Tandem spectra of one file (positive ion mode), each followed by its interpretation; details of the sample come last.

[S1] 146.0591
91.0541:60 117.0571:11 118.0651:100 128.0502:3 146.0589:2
Composition C9H8NO+; not identified further. May be an in-source fragment. Confidence 1.00. Eluted at 111 s.
Fragment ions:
- 91.0541 C7H7+
- 117.0571 C8H7N+•
- 118.0651 C8H8N+
- 146.0589 C9H8NO+ precursor

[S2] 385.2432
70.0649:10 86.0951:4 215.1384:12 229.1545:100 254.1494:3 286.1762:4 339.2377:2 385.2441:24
C18H33N4O5+; most likely C18H32N4O5 as [M+H]+. No structure assigned. Confidence 0.95. Eluted at 146 s.
Fragment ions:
- 70.0649 C4H8N+
- 215.1384 C10H19N2O3+
- 229.1545 C11H21N2O3+
- 385.2441 C18H33N4O5+ precursor
Structure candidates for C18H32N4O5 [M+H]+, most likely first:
- CC(C)CC(NC(=O)C1CCCN1C(=O)CNC(=O)C(N)C(C)C)C(=O)O (in silico): 0.04
- CCC(C)C(NC(=O)C1CCCN1C(=O)CNC(=O)C(N)C(C)C)C(=O)O (in silico): 0.04
- CCC(C)C(NC(=O)C1CCCN1C(=O)C(NC(=O)CN)C(C)C)C(=O)O (in silico): 0.03
- none of these: 0.89

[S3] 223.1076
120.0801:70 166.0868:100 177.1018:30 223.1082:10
[M+H]+ of C11H14N2O3: Glycyl-phenylalanine, NCC(=O)NC(Cc1ccccc1)C(=O)O, or an isomer much like it. Confidence 0.93. Eluted at 109 s.
Fragment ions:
- 120.0801 C8H10N+
- 166.0868 C9H12NO2+
- 177.1018 C10H13N2O+
- 223.1082 C11H15N2O3+ precursor
Structure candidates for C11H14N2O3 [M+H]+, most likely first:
- Glycyl-phenylalanine, NCC(=O)NC(Cc1ccccc1)C(=O)O: 0.93
- none of these: 0.07

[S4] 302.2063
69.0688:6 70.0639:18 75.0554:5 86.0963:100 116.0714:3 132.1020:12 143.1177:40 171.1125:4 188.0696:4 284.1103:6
C14H28N3O4+; most likely C14H27N3O4 as [M+H]+. No structure assigned. Confidence 0.96. Eluted at 152 s.
Fragment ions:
- 75.0554 C2H7N2O+
- 86.0963 C5H12N+
- 132.1020 C6H14NO2+
- 143.1177 C7H15N2O+
- 171.1125 C8H15N2O2+
Structure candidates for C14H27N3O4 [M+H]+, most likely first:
- Gly-Ile-Ile, CCC(C)C(NC(=O)C(NC(=O)CN)C(C)CC)C(=O)O: 0.17
- Gly-Leu-Ile, CCC(C)C(NC(=O)C(CC(C)C)NC(=O)CN)C(=O)O: 0.05
- Gly-Ile-Leu, CCC(C)C(NC(=O)CN)C(=O)NC(CC(C)C)C(=O)O: 0.04
- none of these: 0.74

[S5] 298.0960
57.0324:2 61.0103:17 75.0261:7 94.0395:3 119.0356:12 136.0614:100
C11H15N5O3S, seen as [M+H]+. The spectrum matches 5'-methylthioadenosine, CSCC1OC(n2cnc3c(N)ncnc32)C(O)C1O (MSI level 2). Eluted at 95 s.
Fragment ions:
- 61.0103 C2H5S+
- 75.0261 C3H7S+
- 94.0395 C4H4N3+
- 119.0356 C5H3N4+
- 136.0614 C5H6N5+ protonated adenine

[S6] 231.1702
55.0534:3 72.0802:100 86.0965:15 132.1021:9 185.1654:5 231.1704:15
C11H23N2O3+; most likely C11H22N2O3 as [M+H]+. No structure assigned. Confidence 1.00. Eluted at 99 s.
Fragment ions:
- 72.0802 C4H10N+
- 86.0965 C5H12N+
- 132.1021 C6H14NO2+
- 185.1654 C10H21N2O+
- 231.1704 C11H23N2O3+ precursor
Structure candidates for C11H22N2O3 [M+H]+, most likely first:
- Valylleucine, CC(C)CC(NC(=O)C(N)C(C)C)C(=O)O: 0.08
- ValylIsoleucine, CCC(C)C(NC(=O)C(N)C(C)C)C(=O)O: 0.05
- none of these: 0.87

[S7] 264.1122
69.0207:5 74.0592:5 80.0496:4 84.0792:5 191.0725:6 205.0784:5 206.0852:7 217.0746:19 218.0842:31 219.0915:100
C16H14N3O+; most likely C16H13N3O as [M+H]+. No structure assigned. Confidence 0.83. Eluted at 162 s.
Fragment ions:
- 80.0496 C5H6N+
- 217.0746 C15H9N2+
- 218.0842 C15H10N2+•
- 219.0915 C15H11N2+

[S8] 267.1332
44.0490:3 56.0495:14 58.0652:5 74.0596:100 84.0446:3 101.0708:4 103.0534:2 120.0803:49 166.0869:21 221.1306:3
[M+H]+, C13H18N2O4, CC(O)C(N)C(=O)NC(Cc1ccccc1)C(=O)O, H-Thr-Phe-OH [level 2]. Eluted at 111 s.
Fragment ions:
- 56.0495 C3H6N+
- 58.0652 C3H8N+
- 74.0596 C3H8NO+
- 84.0446 C4H6NO+
- 101.0708 C4H9N2O+
- 120.0803 C8H10N+ phenylalanine immonium
- 166.0869 C9H12NO2+

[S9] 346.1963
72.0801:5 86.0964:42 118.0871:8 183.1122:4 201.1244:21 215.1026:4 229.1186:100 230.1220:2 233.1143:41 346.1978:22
C15H28N3O6+; most likely C15H27N3O6 as [M+H]+. No structure assigned. Confidence 0.96. Eluted at 122 s.
Fragment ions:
- 72.0801 C4H10N+
- 86.0964 C5H12N+
- 118.0871 C5H12NO2+
- 183.1122 C9H15N2O2+
- 229.1186 C10H17N2O4+
- 233.1143 C12H15N3O2+•
- 346.1978 C15H28N3O6+ precursor
Structure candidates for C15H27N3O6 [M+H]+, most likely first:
- Ile-Asp-Val, CCC(C)C(N)C(=O)NC(CC(=O)O)C(=O)NC(C(=O)O)C(C)C: 0.48
- Leu-Asp-Val, CC(C)CC(N)C(=O)NC(CC(=O)O)C(=O)NC(C(=O)O)C(C)C: 0.17
- none of these: 0.35

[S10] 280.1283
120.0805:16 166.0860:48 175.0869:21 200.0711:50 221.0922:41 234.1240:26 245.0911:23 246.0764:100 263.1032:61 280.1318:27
Level 2: asparaginyl-phenylalanine | C13H17N3O4 | [M+H]+ | NC(=O)CC(N)C(=O)NC(Cc1ccccc1)C(=O)O. Eluted at 107 s.
Fragment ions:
- 120.0805 C8H10N+ phenylalanine immonium
- 166.0860 C9H12NO2+
- 175.0869 C10H11N2O+
- 200.0711 C12H10NO2+
- 221.0922 C11H13N2O3+
- 234.1240 C12H16N3O2+
- 245.0911 C13H13N2O3+
- 263.1032 C13H15N2O4+
- 280.1318 C13H18N3O4+ precursor

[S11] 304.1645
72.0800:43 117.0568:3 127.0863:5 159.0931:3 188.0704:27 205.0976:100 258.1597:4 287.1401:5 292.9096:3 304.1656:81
Tentative: Val-trp (C16H21N3O3, [M+H]+), CC(C)C(N)C(=O)NC(Cc1c[nH]c2ccccc12)C(=O)O, or a close isomer. Eluted at 153 s.
Fragment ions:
- 72.0800 C4H10N+
- 127.0863 C6H11N2O+
- 188.0704 C11H10NO2+
- 205.0976 C11H13N2O2+
- 258.1597 C15H20N3O+
- 287.1401 C16H19N2O3+
- 304.1656 C16H22N3O3+ precursor

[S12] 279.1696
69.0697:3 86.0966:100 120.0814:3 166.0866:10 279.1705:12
C15H23N2O3+; most likely C15H22N2O3 as [M+H]+. No structure assigned. Class: Carboxylic acids and derivatives. Confidence 0.92. Eluted at 156 s.
Fragment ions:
- 86.0966 C5H12N+
- 166.0866 C9H12NO2+
- 279.1705 C15H23N2O3+ precursor
Structure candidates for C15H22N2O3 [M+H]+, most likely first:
- H-Leu-Phe-OH, CC(C)CC(N)C(=O)NC(Cc1ccccc1)C(=O)O: 0.24
- H-Ile-Phe, CCC(C)C(N)C(=O)NC(Cc1ccccc1)C(=O)O: 0.12
- none of these: 0.64

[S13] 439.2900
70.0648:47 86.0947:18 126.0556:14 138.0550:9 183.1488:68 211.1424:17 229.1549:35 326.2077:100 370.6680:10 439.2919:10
C22H39N4O5+; most likely C22H38N4O5 as [M+H]+. No structure assigned. Confidence 0.96. Eluted at 170 s.
Fragment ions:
- 70.0648 C4H8N+
- 126.0556 C6H8NO2+
- 138.0550 C7H8NO2+
- 183.1488 C10H19N2O+
- 229.1549 C11H21N2O3+
- 326.2077 C16H28N3O4+
- 439.2919 C22H39N4O5+ precursor
Structure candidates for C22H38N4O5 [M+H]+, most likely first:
- CC(C)CC(N)C(=O)N1CCCC1C(=O)N1CCCC1C(=O)NC(CC(C)C)C(=O)O: 0.04
- CCC(C)C(NC(=O)C1CCCN1C(=O)C1CCCN1C(=O)C(N)CC(C)C)C(=O)O (in silico): 0.04
- CCC(C)C(N)C(=O)N1CCCC1C(=O)N1CCCC1C(=O)NC(C(=O)O)C(C)CC (in silico): 0.03
- CCC(C)C(N)C(=O)N1CCCC1C(=O)N1CCCC1C(=O)NC(CC(C)C)C(=O)O (in silico): 0.03
- none of these: 0.86

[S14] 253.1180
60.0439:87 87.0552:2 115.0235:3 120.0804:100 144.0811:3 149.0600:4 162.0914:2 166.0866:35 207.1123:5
C12H16N2O4, [M+H]+: Ser-phe or an isomer (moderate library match). NC(CO)C(=O)NC(Cc1ccccc1)C(=O)O. Eluted at 103 s.
Fragment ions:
- 60.0439 C2H6NO+
- 87.0552 C3H7N2O+
- 120.0804 C8H10N+
- 144.0811 C10H10N+
- 149.0600 C9H9O2+
- 162.0914 C10H12NO+
- 166.0866 C9H12NO2+
- 207.1123 C11H15N2O2+

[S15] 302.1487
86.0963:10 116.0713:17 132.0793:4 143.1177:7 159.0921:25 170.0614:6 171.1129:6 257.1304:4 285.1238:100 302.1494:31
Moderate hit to trp-pro, NC(Cc1c[nH]c2ccccc12)C(=O)N1CCCC1C(=O)O; C16H19N3O3 as [M+H]+. The formula is firmer than the structure. Eluted at 154 s.
Fragment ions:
- 159.0921 C10H11N2+
- 285.1238 C16H17N2O3+
- 302.1494 C16H20N3O3+ precursor

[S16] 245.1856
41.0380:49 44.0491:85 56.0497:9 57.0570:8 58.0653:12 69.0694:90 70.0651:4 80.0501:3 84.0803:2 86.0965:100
C12H25N2O3+; most likely C12H24N2O3 as [M+H]+. No structure assigned. Confidence 0.99. Eluted at 120 s.
Fragment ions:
- 41.0380 C3H5+
- 44.0491 C2H6N+
- 56.0497 C3H6N+
- 58.0653 C3H8N+
- 69.0694 C5H9+
- 70.0651 C4H8N+
- 86.0965 C5H12N+

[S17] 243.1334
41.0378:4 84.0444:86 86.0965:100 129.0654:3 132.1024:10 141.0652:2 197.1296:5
Composition C11H19N2O4+; not identified further. Confidence 1.00. Eluted at 143 s.
Fragment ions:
- 84.0444 C4H6NO+
- 86.0965 C5H12N+
- 132.1024 C6H14NO2+

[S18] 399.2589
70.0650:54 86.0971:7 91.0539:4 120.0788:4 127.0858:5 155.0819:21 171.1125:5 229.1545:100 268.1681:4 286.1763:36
C19H35N4O5+; most likely C19H34N4O5 as [M+H]+. No structure assigned. Confidence 0.98. Eluted at 162 s.
Fragment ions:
- 70.0650 C4H8N+
- 86.0971 C5H12N+
- 91.0539 C7H7+
- 127.0858 C6H11N2O+
- 155.0819 C7H11N2O2+
- 171.1125 C8H15N2O2+
- 229.1545 C11H21N2O3+
- 286.1763 C13H24N3O4+
Structure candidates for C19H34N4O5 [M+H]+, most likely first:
- CC(C)CC(N)C(=O)NCC(=O)N1CCCC1C(=O)NC(CC(C)C)C(=O)O (in silico): 0.04
- CCC(C)C(NC(=O)C1CCCN1C(=O)CNC(=O)C(N)CC(C)C)C(=O)O (in silico): 0.03
- CCC(C)C(N)C(=O)NCC(=O)N1CCCC1C(=O)NC(CC(C)C)C(=O)O (in silico): 0.03
- none of these: 0.90

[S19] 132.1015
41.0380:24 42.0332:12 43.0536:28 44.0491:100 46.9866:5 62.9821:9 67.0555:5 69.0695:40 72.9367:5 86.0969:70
Composition C6H14NO2+; not identified further. May be an in-source fragment. Confidence 1.00. Eluted at 165 s.
Fragment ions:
- 41.0380 C3H5+
- 42.0332 C2H4N+
- 43.0536 C3H7+
- 44.0491 C2H6N+
- 69.0695 C5H9+
- 86.0969 C5H12N+

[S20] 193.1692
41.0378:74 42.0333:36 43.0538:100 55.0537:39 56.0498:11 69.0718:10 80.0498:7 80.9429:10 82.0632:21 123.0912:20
Ion formula probably C12H21N2+. Confidence 0.88. Eluted at 149 s.
Fragment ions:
- 41.0378 C3H5+
- 42.0333 C2H4N+
- 43.0538 C3H7+
- 55.0537 C4H7+
- 56.0498 C3H6N+
- 80.0498 C5H6N+
- 123.0912 C7H11N2+

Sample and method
Source: Penicillium atrosanguineum
Instrument: 6545 Q-TOF LC/MS
Preparation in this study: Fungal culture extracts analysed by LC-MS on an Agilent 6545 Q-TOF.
Study design: Penicillium atrosanguineum was grown on various growth media and carbon sources to find what triggers production of the radical phoenicin. Extracts were analysed by LC-MS and molecular networking.
Study: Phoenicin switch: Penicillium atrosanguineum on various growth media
